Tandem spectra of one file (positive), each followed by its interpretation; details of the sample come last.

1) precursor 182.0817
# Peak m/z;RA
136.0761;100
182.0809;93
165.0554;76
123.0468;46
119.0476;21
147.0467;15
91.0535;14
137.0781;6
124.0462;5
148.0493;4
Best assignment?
Neutral formula C9H11NO3 ([M+H]+); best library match Tyrosine, SMILES NC(Cc1ccc(O)cc1)C(=O)O. Eluted at 25 s.
Peaks: 182.0809: C9H12NO3+ precursor | 165.0554: C9H9O3+ (NH3 lost) | 136.0761: C8H10NO+ (CH2O2 lost) | 91.0535: C7H7+ (C2H5NO3 lost)

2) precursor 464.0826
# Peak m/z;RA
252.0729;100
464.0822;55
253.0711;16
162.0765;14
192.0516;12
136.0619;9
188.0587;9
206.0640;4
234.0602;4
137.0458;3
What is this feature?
Level 2: 2-[[9-[(2S,3S,4R,5R)-3,4-dihydroxy-5-(phosphonooxymethyl)oxolan-2-yl]purin-6-yl]amino]butanedioic acid | C14H18N5O11P | [M+H]+ | O=C(O)CC(Nc1ncnc2c1ncn2C1OC(COP(=O)(O)O)C(O)C1O)C(=O)O. Eluted at 83 s.
Peaks: 464.0822: C14H19N5O11P+ precursor | 162.0765: C6H12NO4+

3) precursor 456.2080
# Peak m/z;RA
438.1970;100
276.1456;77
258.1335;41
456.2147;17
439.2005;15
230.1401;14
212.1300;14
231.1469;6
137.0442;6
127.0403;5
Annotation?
C18H34NO12+; most likely C18H33NO12 as [M+H]+. No structure assigned. Eluted at 44 s.
Peaks: 438.1970: C18H32NO11+ (H2O lost) | 276.1456: C12H22NO6+ | 258.1335: C12H20NO5+ | 230.1401: C11H20NO4+ | 212.1300: C11H18NO3+ | 137.0442: C4H9O5+ | 127.0403: C6H7O3+
Possible structures for C18H33NO12 [M+H]+ (probability): CC(C)CC(NCC1(O)OCC(O)C(OC2OC(CO)C(O)C(O)C2O)C1O)C(=O)O (0.30) | CC(C)CC(NCC1(O)OC(CO)C(OC2OC(CO)C(O)C(O)C2O)C1O)C(=O)O (0.20) | other (0.50)

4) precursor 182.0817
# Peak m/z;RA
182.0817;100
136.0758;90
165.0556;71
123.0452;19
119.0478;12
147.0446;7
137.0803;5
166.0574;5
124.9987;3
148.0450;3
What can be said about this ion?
[M+H]+ of Tyrosine (C9H11NO3); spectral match. NC(Cc1ccc(O)cc1)C(=O)O. Eluted at 26 s.
Peaks: 182.0817: C9H12NO3+ precursor | 165.0556: C9H9O3+ (NH3 lost) | 147.0446: C9H7O2+ (H2O + NH3 lost) | 136.0758: C8H10NO+ (CH2O2 lost) | 123.0452: C7H7O2+ (C2H5NO lost)

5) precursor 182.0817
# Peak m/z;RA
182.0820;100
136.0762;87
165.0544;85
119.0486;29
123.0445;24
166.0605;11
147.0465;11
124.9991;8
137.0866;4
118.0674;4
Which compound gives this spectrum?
[M+H]+ of Tyrosine (C9H11NO3); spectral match. NC(Cc1ccc(O)cc1)C(=O)O. Eluted at 23 s.
Peaks: 182.0820: C9H12NO3+ precursor | 165.0544: C9H9O3+ (NH3 lost) | 136.0762: C8H10NO+ (CH2O2 lost) | 123.0445: C7H7O2+ (C2H5NO lost) | 119.0486: C8H7O+ (CH5NO2 lost)

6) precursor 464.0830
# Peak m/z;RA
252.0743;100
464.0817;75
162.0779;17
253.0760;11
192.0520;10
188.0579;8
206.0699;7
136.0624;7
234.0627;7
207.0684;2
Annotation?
[M+H]+, C14H18N5O11P, O=C(O)CC(Nc1ncnc2c1ncn2C1OC(COP(=O)(O)O)C(O)C1O)C(=O)O, 2-[[9-[(2S,3S,4R,5R)-3,4-dihydroxy-5-(phosphonooxymethyl)oxolan-2-yl]purin-6-yl]amino]butanedioic acid [level 2]. Eluted at 84 s.
Peaks: 464.0817: C14H19N5O11P+ precursor | 206.0699: C6H13N3O3P+ | 136.0624: C5H6N5+ protonated adenine

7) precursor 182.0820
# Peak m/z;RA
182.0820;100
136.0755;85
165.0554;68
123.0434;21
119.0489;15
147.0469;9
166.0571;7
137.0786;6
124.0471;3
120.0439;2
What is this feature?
Putatively Tyrosine (C9H11NO3, [M+H]+): NC(Cc1ccc(O)cc1)C(=O)O. Eluted at 38 s.
Peaks: 182.0820: C9H12NO3+ precursor | 165.0554: C9H9O3+ (NH3 lost) | 136.0755: C8H10NO+ (CH2O2 lost) | 123.0434: C7H7O2+ (C2H5NO lost) | 119.0489: C8H7O+ (CH5NO2 lost)

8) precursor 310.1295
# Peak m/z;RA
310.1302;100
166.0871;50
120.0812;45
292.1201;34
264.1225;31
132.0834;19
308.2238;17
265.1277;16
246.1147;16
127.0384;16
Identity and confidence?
Ion formula C15H20NO6+; adduct and structure open. Eluted at 74 s.
Peaks: 310.1302: C15H20NO6+ precursor | 292.1201: C15H18NO5+ (H2O lost) | 264.1225: C14H18NO4+ (CH2O2 lost) | 246.1147: C14H16NO3+ (CH2O2 + H2O lost) | 166.0871: C9H12NO2+ | 127.0384: C6H7O3+ | 120.0812: C8H10N+

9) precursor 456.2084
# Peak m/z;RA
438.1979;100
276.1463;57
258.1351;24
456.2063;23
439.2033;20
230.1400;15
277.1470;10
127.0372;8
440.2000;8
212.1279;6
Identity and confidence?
C18H34NO12+; most likely C18H33NO12 as [M+H]+. No structure assigned. Eluted at 68 s.
Peaks: 456.2063: C18H34NO12+ precursor | 438.1979: C18H32NO11+ (H2O lost) | 276.1463: C12H22NO6+ | 258.1351: C12H20NO5+ | 230.1400: C11H20NO4+ | 212.1279: C11H18NO3+
Possible structures for C18H33NO12 [M+H]+ (probability): CC(C)CC(NCC1(O)OCC(O)C(OC2OC(CO)C(O)C(O)C2O)C1O)C(=O)O (0.30) | CC(C)CC(NCC1(O)OC(CO)C(OC2OC(CO)C(O)C(O)C2O)C1O)C(=O)O (0.20) | other (0.50)

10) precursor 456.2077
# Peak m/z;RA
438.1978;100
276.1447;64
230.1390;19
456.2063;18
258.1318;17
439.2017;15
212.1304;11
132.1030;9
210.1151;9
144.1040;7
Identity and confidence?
C18H34NO12+; most likely C18H33NO12 as [M+H]+. No structure assigned. Eluted at 61 s.
Peaks: 456.2063: C18H34NO12+ precursor | 438.1978: C18H32NO11+ (H2O lost) | 276.1447: C12H22NO6+ | 230.1390: C11H20NO4+ | 212.1304: C11H18NO3+ | 132.1030: C6H14NO2+
Possible structures for C18H33NO12 [M+H]+ (probability): CC(C)CC(NCC1(O)OCC(O)C(OC2OC(CO)C(O)C(O)C2O)C1O)C(=O)O (0.30) | CC(C)CC(NCC1(O)OC(CO)C(OC2OC(CO)C(O)C(O)C2O)C1O)C(=O)O (0.20) | other (0.50)

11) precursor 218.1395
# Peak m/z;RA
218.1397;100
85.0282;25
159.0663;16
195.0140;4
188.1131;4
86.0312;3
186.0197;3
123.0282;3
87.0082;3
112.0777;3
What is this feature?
Ion formula C10H20NO4+; adduct and structure open. Eluted at 51 s.
Peaks: 218.1397: C10H20NO4+ precursor | 159.0663: C7H11O4+ (C3H9N lost) | 87.0082: C3H3O3+ | 85.0282: C4H5O2+

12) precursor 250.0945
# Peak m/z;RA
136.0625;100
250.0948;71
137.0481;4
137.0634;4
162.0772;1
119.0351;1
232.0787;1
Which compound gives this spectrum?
Ion formula C10H12N5O3+; adduct and structure open. Eluted at 92 s.
Peaks: 250.0948: C10H12N5O3+ precursor | 136.0625: C5H6N5+
Possible structures (probability): Adenosine, Nc1ncnc2c1ncn2C1OC(CO)C(O)C1O as [M+H-H2O]+ (0.30) | Nc1ncnc2c1ncn2C1OC(CO)=CC1O as [M+H]+ (0.07) | 5-(6-aminopurin-9-yl)-3-hydroxyoxolane-2-carbaldehyde, Nc1ncnc2c1ncn2C1CC(O)C(C=O)O1 as [M+H]+ (0.05) | other (0.58)

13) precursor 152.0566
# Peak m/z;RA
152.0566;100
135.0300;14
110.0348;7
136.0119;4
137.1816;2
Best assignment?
Ion formula C5H6N5O+; adduct and structure open. Class: Imidazopyrimidines. Eluted at 61 s.
Peaks: 152.0566: C5H6N5O+ precursor | 135.0300: C5H3N4O+ (NH3 lost) | 110.0348: C4H4N3O+ (CH2N2 lost)

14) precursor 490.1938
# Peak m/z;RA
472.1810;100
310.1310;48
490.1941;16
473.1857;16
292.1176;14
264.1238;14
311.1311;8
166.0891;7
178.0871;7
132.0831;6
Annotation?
C21H32NO12+; most likely C21H31NO12 as [M+H]+. No structure assigned. Eluted at 108 s.
Peaks: 490.1941: C21H32NO12+ precursor | 472.1810: C21H30NO11+ (H2O lost) | 311.1311: C19H19O4+ | 310.1310: C15H20NO6+ | 292.1176: C15H18NO5+ | 264.1238: C14H18NO4+ | 178.0871: C10H12NO2+
Possible structures for C21H31NO12 [M+H]+ (probability): O=C(O)C(Cc1ccccc1)NCC1(O)OCC(O)C(OC2OC(CO)C(O)C(O)C2O)C1O (0.30) | O=C(O)C(Cc1ccccc1)NCC1(O)OC(CO)C(OC2OC(CO)C(O)C(O)C2O)C1O (in silico) (0.05) | other (0.65)

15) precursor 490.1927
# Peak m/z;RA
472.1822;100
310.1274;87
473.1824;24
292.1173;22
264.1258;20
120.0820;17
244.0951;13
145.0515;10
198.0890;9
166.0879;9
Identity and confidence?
C21H32NO12+; most likely C21H31NO12 as [M+H]+. No structure assigned. Eluted at 92 s.
Peaks: 472.1822: C21H30NO11+ (H2O lost) | 292.1173: C15H18NO5+ | 264.1258: C14H18NO4+ | 244.0951: C11H16O6+• | 166.0879: C9H12NO2+ | 120.0820: C8H10N+
Possible structures for C21H31NO12 [M+H]+ (probability): O=C(O)C(Cc1ccccc1)NCC1(O)OCC(O)C(OC2OC(CO)C(O)C(O)C2O)C1O (0.30) | O=C(O)C(Cc1ccccc1)NCC1(O)OC(CO)C(OC2OC(CO)C(O)C(O)C2O)C1O (in silico) (0.05) | other (0.65)

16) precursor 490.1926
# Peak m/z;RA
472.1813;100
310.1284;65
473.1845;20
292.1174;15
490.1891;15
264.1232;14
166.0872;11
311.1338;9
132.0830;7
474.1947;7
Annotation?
C21H32NO12+; most likely C21H31NO12 as [M+H]+. No structure assigned. Eluted at 110 s.
Peaks: 490.1891: C21H32NO12+ precursor | 472.1813: C21H30NO11+ (H2O lost) | 310.1284: C15H20NO6+ | 292.1174: C15H18NO5+ | 264.1232: C14H18NO4+ | 166.0872: C9H12NO2+
Possible structures for C21H31NO12 [M+H]+ (probability): O=C(O)C(Cc1ccccc1)NCC1(O)OCC(O)C(OC2OC(CO)C(O)C(O)C2O)C1O (0.30) | O=C(O)C(Cc1ccccc1)NCC1(O)OC(CO)C(OC2OC(CO)C(O)C(O)C2O)C1O (in silico) (0.05) | other (0.65)

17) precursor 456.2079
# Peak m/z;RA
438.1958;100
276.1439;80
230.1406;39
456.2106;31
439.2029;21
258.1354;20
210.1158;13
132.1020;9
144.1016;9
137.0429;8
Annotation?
C18H34NO12+; most likely C18H33NO12 as [M+H]+. No structure assigned. Eluted at 43 s.
Peaks: 456.2106: C18H34NO12+ precursor | 438.1958: C18H32NO11+ (H2O lost) | 276.1439: C12H22NO6+ | 258.1354: C12H20NO5+ | 230.1406: C11H20NO4+ | 144.1016: C7H14NO2+ | 132.1020: C6H14NO2+
Possible structures for C18H33NO12 [M+H]+ (probability): CC(C)CC(NCC1(O)OCC(O)C(OC2OC(CO)C(O)C(O)C2O)C1O)C(=O)O (0.30) | CC(C)CC(NCC1(O)OC(CO)C(OC2OC(CO)C(O)C(O)C2O)C1O)C(=O)O (0.20) | other (0.50)

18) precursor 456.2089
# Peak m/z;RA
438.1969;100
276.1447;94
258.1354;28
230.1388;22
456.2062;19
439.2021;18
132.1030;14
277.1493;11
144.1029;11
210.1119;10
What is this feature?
C18H34NO12+; most likely C18H33NO12 as [M+H]+. No structure assigned. Eluted at 69 s.
Peaks: 456.2062: C18H34NO12+ precursor | 438.1969: C18H32NO11+ (H2O lost) | 276.1447: C12H22NO6+ | 258.1354: C12H20NO5+ | 230.1388: C11H20NO4+ | 210.1119: C11H16NO3+ | 144.1029: C7H14NO2+ | 132.1030: C6H14NO2+
Possible structures for C18H33NO12 [M+H]+ (probability): CC(C)CC(NCC1(O)OCC(O)C(OC2OC(CO)C(O)C(O)C2O)C1O)C(=O)O (0.30) | CC(C)CC(NCC1(O)OC(CO)C(OC2OC(CO)C(O)C(O)C2O)C1O)C(=O)O (0.20) | other (0.50)

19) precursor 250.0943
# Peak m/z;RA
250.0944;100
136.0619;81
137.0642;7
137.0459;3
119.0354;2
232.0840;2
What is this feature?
Ion formula C10H12N5O3+; adduct and structure open. Eluted at 95 s.
Peaks: 250.0944: C10H12N5O3+ precursor | 137.0459: C5H5N4O+ | 136.0619: C5H6N5+
Possible structures (probability): Adenosine, Nc1ncnc2c1ncn2C1OC(CO)C(O)C1O as [M+H-H2O]+ (0.30) | Nc1ncnc2c1ncn2C1OC(CO)=CC1O as [M+H]+ (0.07) | 5-(6-aminopurin-9-yl)-3-hydroxyoxolane-2-carbaldehyde, Nc1ncnc2c1ncn2C1CC(O)C(C=O)O1 as [M+H]+ (0.05) | other (0.58)

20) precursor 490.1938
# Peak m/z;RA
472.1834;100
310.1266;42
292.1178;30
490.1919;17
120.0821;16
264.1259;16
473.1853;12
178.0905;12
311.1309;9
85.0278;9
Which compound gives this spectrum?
C21H32NO12+; most likely C21H31NO12 as [M+H]+. No structure assigned. Eluted at 91 s.
Peaks: 490.1919: C21H32NO12+ precursor | 472.1834: C21H30NO11+ (H2O lost) | 292.1178: C15H18NO5+ | 264.1259: C14H18NO4+ | 120.0821: C8H10N+ | 85.0278: C4H5O2+
Possible structures for C21H31NO12 [M+H]+ (probability): O=C(O)C(Cc1ccccc1)NCC1(O)OCC(O)C(OC2OC(CO)C(O)C(O)C2O)C1O (0.30) | O=C(O)C(Cc1ccccc1)NCC1(O)OC(CO)C(OC2OC(CO)C(O)C(O)C2O)C1O (in silico) (0.05) | other (0.65)

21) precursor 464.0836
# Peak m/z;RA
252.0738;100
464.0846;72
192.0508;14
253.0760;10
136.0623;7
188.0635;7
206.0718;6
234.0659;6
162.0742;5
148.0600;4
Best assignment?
Level 3: C14H18N5O11P | [M+H]+ | 2-[[9-[(2S,3S,4R,5R)-3,4-dihydroxy-5-(phosphonooxymethyl)oxolan-2-yl]purin-6-yl]amino]butanedioic acid or isomer | C(C(=O)O)C(Nc1ncnc2c1ncn2C1OC(COP(=O)(O)O)C(O)C1O)C(=O)O. Eluted at 87 s.
Peaks: 464.0846: C14H19N5O11P+ precursor | 206.0718: C13H8N3+ | 136.0623: C5H6N5+

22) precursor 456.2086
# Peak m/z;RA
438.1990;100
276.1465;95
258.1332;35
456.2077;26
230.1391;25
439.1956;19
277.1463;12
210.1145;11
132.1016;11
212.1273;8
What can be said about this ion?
C18H34NO12+; most likely C18H33NO12 as [M+H]+. No structure assigned. Eluted at 64 s.
Peaks: 456.2077: C18H34NO12+ precursor | 438.1990: C18H32NO11+ (H2O lost) | 277.1463: C16H21O4+ | 276.1465: C12H22NO6+ | 258.1332: C12H20NO5+ | 230.1391: C11H20NO4+ | 212.1273: C11H18NO3+ | 210.1145: C11H16NO3+ | 132.1016: C6H14NO2+
Possible structures for C18H33NO12 [M+H]+ (probability): CC(C)CC(NCC1(O)OCC(O)C(OC2OC(CO)C(O)C(O)C2O)C1O)C(=O)O (0.30) | CC(C)CC(NCC1(O)OC(CO)C(OC2OC(CO)C(O)C(O)C2O)C1O)C(=O)O (0.20) | other (0.50)

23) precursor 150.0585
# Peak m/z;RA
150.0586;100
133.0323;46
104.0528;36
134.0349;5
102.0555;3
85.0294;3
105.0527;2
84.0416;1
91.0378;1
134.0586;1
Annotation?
Ion formula C5H12NO2S+; adduct and structure open. Class: Carboxylic acids and derivatives. Eluted at 22 s.
Peaks: 150.0586: C5H12NO2S+ precursor | 133.0323: C5H9O2S+ (NH3 lost) | 104.0528: C4H10NS+ (CH2O2 lost) | 102.0555: C4H8NO2+ (CH4S lost) | 85.0294: C4H5O2+ (CH7NS lost)

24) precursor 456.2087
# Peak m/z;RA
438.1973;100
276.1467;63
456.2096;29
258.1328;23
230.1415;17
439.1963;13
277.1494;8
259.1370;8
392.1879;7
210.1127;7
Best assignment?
C18H34NO12+; most likely C18H33NO12 as [M+H]+. No structure assigned. Eluted at 42 s.
Peaks: 456.2096: C18H34NO12+ precursor | 438.1973: C18H32NO11+ (H2O lost) | 276.1467: C12H22NO6+ | 258.1328: C12H20NO5+ | 210.1127: C11H16NO3+
Possible structures for C18H33NO12 [M+H]+ (probability): CC(C)CC(NCC1(O)OCC(O)C(OC2OC(CO)C(O)C(O)C2O)C1O)C(=O)O (0.30) | CC(C)CC(NCC1(O)OC(CO)C(OC2OC(CO)C(O)C(O)C2O)C1O)C(=O)O (0.20) | other (0.50)

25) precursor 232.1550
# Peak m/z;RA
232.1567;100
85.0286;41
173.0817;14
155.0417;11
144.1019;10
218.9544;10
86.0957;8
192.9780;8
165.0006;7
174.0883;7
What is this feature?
acylcarnitine; CAR 4:0; C11H21NO4; [M+H]+. Eluted at 93 s.
Peaks: 232.1567: C11H22NO4+ precursor | 173.0817: C8H13O4+ (C3H9N lost) | 144.1019: C7H14NO2+ (C4H8O2 lost) | 86.0957: C5H12N+ | 85.0286: C4H5O2+

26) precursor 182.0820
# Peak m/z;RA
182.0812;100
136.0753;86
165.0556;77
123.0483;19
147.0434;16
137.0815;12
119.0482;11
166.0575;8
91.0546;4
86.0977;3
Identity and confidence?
Putatively Tyrosine (C9H11NO3, [M+H]+): NC(Cc1ccc(O)cc1)C(=O)O. Eluted at 24 s.
Peaks: 182.0812: C9H12NO3+ precursor | 165.0556: C9H9O3+ (NH3 lost) | 147.0434: C9H7O2+ (H2O + NH3 lost) | 136.0753: C8H10NO+ (CH2O2 lost)

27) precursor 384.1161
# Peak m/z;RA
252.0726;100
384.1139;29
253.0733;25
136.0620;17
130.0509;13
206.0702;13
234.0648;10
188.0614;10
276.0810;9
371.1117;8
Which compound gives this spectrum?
S-N6-succinyladenosine, O=C(O)CC(Nc1ncnc2c1ncn2C1OC(CO)C(O)C1O)C(=O)O; C14H17N5O8, [M+H]+. No standard was run. Eluted at 109 s.
Peaks: 384.1139: C14H18N5O8+ precursor | 206.0702: C10H10N2O3+• | 130.0509: C5H8NO3+
Possible structures for C14H17N5O8 [M+H]+ (probability): S-N6-succinyladenosine, O=C(O)CC(Nc1ncnc2c1ncn2C1OC(CO)C(O)C1O)C(=O)O (0.93) | other (0.07)

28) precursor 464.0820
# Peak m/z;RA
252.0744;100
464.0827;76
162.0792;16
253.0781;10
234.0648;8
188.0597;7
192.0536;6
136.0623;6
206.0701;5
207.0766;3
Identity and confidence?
C14H18N5O11P, seen as [M+H]+. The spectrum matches 2-[[9-[(2S,3S,4R,5R)-3,4-dihydroxy-5-(phosphonooxymethyl)oxolan-2-yl]purin-6-yl]amino]butanedioic acid, O=C(O)CC(Nc1ncnc2c1ncn2C1OC(COP(=O)(O)O)C(O)C1O)C(=O)O (MSI level 2). Eluted at 85 s.
Peaks: 464.0827: C14H19N5O11P+ precursor | 207.0766: C10H11N2O3+ | 206.0701: C6H13N3O3P+ | 136.0623: C5H6N5+ protonated adenine

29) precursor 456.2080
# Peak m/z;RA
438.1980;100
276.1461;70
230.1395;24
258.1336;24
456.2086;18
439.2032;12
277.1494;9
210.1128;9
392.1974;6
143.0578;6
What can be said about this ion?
C18H34NO12+; most likely C18H33NO12 as [M+H]+. No structure assigned. Eluted at 72 s.
Peaks: 456.2086: C18H34NO12+ precursor | 438.1980: C18H32NO11+ (H2O lost) | 276.1461: C12H22NO6+ | 258.1336: C12H20NO5+ | 230.1395: C11H20NO4+ | 210.1128: C11H16NO3+
Possible structures for C18H33NO12 [M+H]+ (probability): CC(C)CC(NCC1(O)OCC(O)C(OC2OC(CO)C(O)C(O)C2O)C1O)C(=O)O (0.30) | CC(C)CC(NCC1(O)OC(CO)C(OC2OC(CO)C(O)C(O)C2O)C1O)C(=O)O (0.20) | other (0.50)

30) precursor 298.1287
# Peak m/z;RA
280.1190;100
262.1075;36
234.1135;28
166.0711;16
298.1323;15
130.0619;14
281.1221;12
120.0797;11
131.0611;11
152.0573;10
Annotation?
Ion formula probably C14H20NO6+. Eluted at 96 s.
Peaks: 298.1323: C14H20NO6+ precursor | 280.1190: C14H18NO5+ (H2O lost) | 262.1075: C14H16NO4+ (2 H2O lost) | 234.1135: C13H16NO3+ (CH2O2 + H2O lost) | 166.0711: C5H12NO5+
Possible structures for C14H19NO6 [M+H]+ (probability): CC1=C(C(=O)O)C(CCCCC(=O)O)C(C(=O)O)=C(C)N1 (0.07) | COc1ccc(C=NC2C(O)OC(CO)C(O)C2O)cc1 (0.04) | other (0.89)

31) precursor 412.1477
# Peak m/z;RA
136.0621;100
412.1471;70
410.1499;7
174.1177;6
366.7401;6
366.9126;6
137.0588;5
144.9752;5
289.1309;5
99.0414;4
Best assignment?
Level 4: C19H20F3N3O4 | [M+H]+. Eluted at 103 s.
Peaks: 412.1471: C19H21F3N3O4+ precursor | 144.9752: C2F3O4+ | 136.0621: C4H10NO4+ | 99.0414: C3H6F3+

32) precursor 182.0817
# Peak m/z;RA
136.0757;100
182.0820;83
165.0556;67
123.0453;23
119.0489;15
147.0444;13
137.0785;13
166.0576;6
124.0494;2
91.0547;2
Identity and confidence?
Tyrosine, C9H11NO3, [M+H]+, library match (level 2). SMILES NC(Cc1ccc(O)cc1)C(=O)O. Eluted at 36 s.
Peaks: 182.0820: C9H12NO3+ precursor | 165.0556: C9H9O3+ (NH3 lost) | 147.0444: C9H7O2+ (H2O + NH3 lost) | 136.0757: C8H10NO+ (CH2O2 lost) | 123.0453: C7H7O2+ (C2H5NO lost) | 119.0489: C8H7O+ (CH5NO2 lost) | 91.0547: C7H7+ (C2H5NO3 lost)

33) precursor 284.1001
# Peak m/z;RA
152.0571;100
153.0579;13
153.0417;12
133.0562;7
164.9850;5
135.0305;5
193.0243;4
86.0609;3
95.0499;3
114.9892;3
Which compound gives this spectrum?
C10H14N5O5+; most likely C10H13N5O5 as [M+H]+. No structure assigned. Eluted at 42 s.
Peaks: 193.0243: C8H5N2O4+ (C2H9N3O lost) | 153.0417: C5H5N4O2+ | 152.0571: C5H6N5O+
Possible structures for C10H13N5O5 [M+H]+ (probability): Guanosine, Nc1nc2c(ncn2C2OC(CO)C(O)C2O)c(=O)[nH]1 (0.15) | O=c1[nH]c(NC2OCC(O)C(O)C2O)nc2nc[nH]c12 (0.06) | Crotonoside, Nc1nc(O)nc2c1ncn2C1OC(CO)C(O)C1O (0.05) | other (0.74)

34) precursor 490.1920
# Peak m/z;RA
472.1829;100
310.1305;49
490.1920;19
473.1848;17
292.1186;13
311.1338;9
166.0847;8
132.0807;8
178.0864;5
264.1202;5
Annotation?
C21H32NO12+; most likely C21H31NO12 as [M+H]+. No structure assigned. Eluted at 107 s.
Peaks: 490.1920: C21H32NO12+ precursor | 472.1829: C21H30NO11+ (H2O lost) | 310.1305: C15H20NO6+ | 292.1186: C15H18NO5+ | 178.0864: C10H12NO2+ | 132.0807: C9H10N+
Possible structures for C21H31NO12 [M+H]+ (probability): O=C(O)C(Cc1ccccc1)NCC1(O)OCC(O)C(OC2OC(CO)C(O)C(O)C2O)C1O (0.30) | O=C(O)C(Cc1ccccc1)NCC1(O)OC(CO)C(OC2OC(CO)C(O)C(O)C2O)C1O (in silico) (0.05) | other (0.65)

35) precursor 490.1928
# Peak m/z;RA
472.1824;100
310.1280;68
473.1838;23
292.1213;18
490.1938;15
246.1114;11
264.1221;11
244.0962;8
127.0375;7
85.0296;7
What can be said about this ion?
C21H32NO12+; most likely C21H31NO12 as [M+H]+. No structure assigned. Eluted at 94 s.
Peaks: 490.1938: C21H32NO12+ precursor | 472.1824: C21H30NO11+ (H2O lost) | 310.1280: C15H20NO6+ | 264.1221: C14H18NO4+ | 244.0962: C14H14NO3+ | 85.0296: C4H5O2+
Possible structures for C21H31NO12 [M+H]+ (probability): O=C(O)C(Cc1ccccc1)NCC1(O)OCC(O)C(OC2OC(CO)C(O)C(O)C2O)C1O (0.30) | O=C(O)C(Cc1ccccc1)NCC1(O)OC(CO)C(OC2OC(CO)C(O)C(O)C2O)C1O (in silico) (0.05) | other (0.65)

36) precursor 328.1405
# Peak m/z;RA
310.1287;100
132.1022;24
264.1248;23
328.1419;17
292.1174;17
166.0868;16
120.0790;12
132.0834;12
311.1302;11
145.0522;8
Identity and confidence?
C15H22NO7+; most likely C15H21NO7 as [M+H]+. No structure assigned. Class: Carboxylic acids and derivatives. Eluted at 28 s.
Peaks: 328.1419: C15H22NO7+ precursor | 310.1287: C15H20NO6+ (H2O lost) | 292.1174: C15H18NO5+ (2 H2O lost) | 264.1248: C14H18NO4+ (CH2O2 + H2O lost) | 166.0868: C9H12NO2+ | 132.1022: C6H14NO2+

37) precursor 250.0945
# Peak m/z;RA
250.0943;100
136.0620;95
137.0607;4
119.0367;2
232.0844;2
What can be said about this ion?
Ion formula C10H12N5O3+; adduct and structure open. Eluted at 94 s.
Peaks: 250.0943: C10H12N5O3+ precursor | 136.0620: C5H6N5+
Possible structures (probability): Adenosine, Nc1ncnc2c1ncn2C1OC(CO)C(O)C1O as [M+H-H2O]+ (0.30) | Nc1ncnc2c1ncn2C1OC(CO)=CC1O as [M+H]+ (0.07) | 5-(6-aminopurin-9-yl)-3-hydroxyoxolane-2-carbaldehyde, Nc1ncnc2c1ncn2C1CC(O)C(C=O)O1 as [M+H]+ (0.05) | other (0.58)

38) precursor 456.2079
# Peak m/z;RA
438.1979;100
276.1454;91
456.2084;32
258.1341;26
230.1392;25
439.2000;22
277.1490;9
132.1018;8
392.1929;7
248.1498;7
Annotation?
C18H34NO12+; most likely C18H33NO12 as [M+H]+. No structure assigned. Eluted at 70 s.
Peaks: 456.2084: C18H34NO12+ precursor | 438.1979: C18H32NO11+ (H2O lost) | 392.1929: C17H30NO9+ (CH2O2 + H2O lost) | 276.1454: C12H22NO6+ | 258.1341: C12H20NO5+ | 248.1498: C11H22NO5+ | 230.1392: C11H20NO4+ | 132.1018: C6H14NO2+
Possible structures for C18H33NO12 [M+H]+ (probability): CC(C)CC(NCC1(O)OCC(O)C(OC2OC(CO)C(O)C(O)C2O)C1O)C(=O)O (0.30) | CC(C)CC(NCC1(O)OC(CO)C(OC2OC(CO)C(O)C(O)C2O)C1O)C(=O)O (0.20) | other (0.50)

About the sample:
Species: Mus musculus
Instrument: maXis
Material: liver
Project: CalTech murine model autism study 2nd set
